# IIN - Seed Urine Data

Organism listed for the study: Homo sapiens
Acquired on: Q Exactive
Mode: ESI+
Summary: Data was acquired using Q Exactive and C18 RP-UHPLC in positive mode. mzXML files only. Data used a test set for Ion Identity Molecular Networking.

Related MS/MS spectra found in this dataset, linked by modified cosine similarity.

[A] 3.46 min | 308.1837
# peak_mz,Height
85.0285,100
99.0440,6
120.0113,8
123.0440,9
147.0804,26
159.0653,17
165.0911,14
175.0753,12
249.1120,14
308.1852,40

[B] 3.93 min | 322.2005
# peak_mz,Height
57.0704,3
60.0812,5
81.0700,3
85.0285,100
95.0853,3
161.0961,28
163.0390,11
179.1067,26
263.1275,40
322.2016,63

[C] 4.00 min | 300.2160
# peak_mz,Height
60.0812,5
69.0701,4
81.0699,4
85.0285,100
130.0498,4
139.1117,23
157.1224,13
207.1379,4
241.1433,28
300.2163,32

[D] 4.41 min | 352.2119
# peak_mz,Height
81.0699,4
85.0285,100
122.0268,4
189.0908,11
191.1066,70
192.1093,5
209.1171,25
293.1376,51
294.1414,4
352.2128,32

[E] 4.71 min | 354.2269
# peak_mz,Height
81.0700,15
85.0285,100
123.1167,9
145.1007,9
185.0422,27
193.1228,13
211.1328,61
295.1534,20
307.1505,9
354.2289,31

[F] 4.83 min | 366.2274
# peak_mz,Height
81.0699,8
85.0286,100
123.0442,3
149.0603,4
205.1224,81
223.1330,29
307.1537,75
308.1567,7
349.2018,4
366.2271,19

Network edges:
D vs C: delta m/z 51.9958, +C3O
E vs C: delta m/z 54.0109, +C3H2O
F vs D: delta m/z 14.0156, +CH2
D vs B: delta m/z 30.0114, +CH2O
D vs A: delta m/z 44.0281, +C2H4O

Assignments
C: [M+H]+ of CAR 9:1, C16H29NO4 (rule-based lipid annotation). Double-bond position and branching are not determined.
D: The ion is C19H30NO5+.
E: Peaks explained: 211.1328 C12H19O3+, 85.0285 C4H5O2+. acylcarnitine; CAR 12:3;O; C19H31NO5; [M+H]+.
F: Tentative composition C20H32NO5+.
B: Fragments: 263.1275 C15H19O4+, 161.0961 C11H13O+, 85.0285 C4H5O2+. The ion is C18H28NO4+. Estimated probability 1.00.
A: The ion is C17H26NO4+.
